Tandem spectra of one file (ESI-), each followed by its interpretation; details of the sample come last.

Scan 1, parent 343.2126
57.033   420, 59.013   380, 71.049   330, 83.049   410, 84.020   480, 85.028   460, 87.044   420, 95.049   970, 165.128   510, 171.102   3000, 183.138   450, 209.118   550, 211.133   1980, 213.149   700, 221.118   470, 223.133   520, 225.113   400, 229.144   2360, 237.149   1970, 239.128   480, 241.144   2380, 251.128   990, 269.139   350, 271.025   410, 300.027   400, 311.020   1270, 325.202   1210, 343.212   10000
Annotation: Fragments: 241.144 C13H21O4-, 229.144 C12H21O4-, 171.102 C9H15O3-. The ion is C18H31O6-. CE 27.5.

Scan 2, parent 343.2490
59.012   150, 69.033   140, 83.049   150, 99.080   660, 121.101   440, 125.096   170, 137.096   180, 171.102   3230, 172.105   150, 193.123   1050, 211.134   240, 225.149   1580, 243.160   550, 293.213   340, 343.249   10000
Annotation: Not annotated. CE 27.5.

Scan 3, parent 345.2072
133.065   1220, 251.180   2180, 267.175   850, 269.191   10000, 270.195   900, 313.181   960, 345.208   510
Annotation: Fragment formulas: 313.181 C20H25O3-, 269.191 C19H25O-, 267.175 C19H23O-, 251.180 C19H23-, 133.065 C9H9O-. The ion is C21H29O4-. CE 27.5.

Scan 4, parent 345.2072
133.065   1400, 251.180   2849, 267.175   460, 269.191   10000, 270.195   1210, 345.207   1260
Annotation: Fragment formulas: 269.191 C19H25O-, 267.175 C19H23O-, 251.180 C19H23-, 133.065 C9H9O-. The ion is C21H29O4-. CE 27.5.

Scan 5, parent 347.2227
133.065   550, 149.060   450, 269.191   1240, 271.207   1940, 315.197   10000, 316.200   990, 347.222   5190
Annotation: Assigned ions: 315.197 C20H27O3-, 271.207 C19H27O-, 269.191 C19H25O-, 133.065 C9H9O-. Ion C21H31O4-, likely [M-H]- of C21H32O4; structure open. CE 27.5.

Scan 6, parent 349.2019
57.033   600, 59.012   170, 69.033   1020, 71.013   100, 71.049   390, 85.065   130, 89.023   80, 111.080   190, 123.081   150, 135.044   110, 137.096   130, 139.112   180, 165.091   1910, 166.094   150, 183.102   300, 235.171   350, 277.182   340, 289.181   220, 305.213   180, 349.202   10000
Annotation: Main product ions: 277.182 C17H25O3-, 235.171 C15H23O2-, 183.102 C10H15O3-, 165.091 C10H13O2-. The ion is C20H29O5-. CE 27.5.

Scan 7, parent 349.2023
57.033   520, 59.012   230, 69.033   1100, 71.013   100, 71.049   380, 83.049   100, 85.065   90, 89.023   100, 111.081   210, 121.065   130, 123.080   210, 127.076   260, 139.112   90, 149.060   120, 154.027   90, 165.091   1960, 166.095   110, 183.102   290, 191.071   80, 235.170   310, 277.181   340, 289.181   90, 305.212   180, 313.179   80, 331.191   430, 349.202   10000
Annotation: Main product ions: 331.191 C20H27O4-, 277.181 C17H25O3-, 235.170 C15H23O2-, 165.091 C10H13O2-. Ion C20H29O5-, likely [M-H]- of C20H30O5; structure open. CE 27.5.

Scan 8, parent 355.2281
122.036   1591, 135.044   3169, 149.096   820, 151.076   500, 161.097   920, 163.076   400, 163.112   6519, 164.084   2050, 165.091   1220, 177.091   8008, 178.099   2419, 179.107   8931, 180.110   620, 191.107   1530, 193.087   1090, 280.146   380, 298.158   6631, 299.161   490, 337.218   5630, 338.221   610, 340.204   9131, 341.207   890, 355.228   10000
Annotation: Assigned ions: 179.107 C11H15O2-, 177.091 C11H13O2-, 163.112 C11H15O-. Ion C23H31O3-, likely [M-H]- of C23H32O3; structure open. CE 27.5.

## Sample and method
Source given for the study: Albizia julibrissin
Instrument: Q Exactive
Study: Reference metabolome of Albizia julibrissin, several tissues, redundant spectra removed
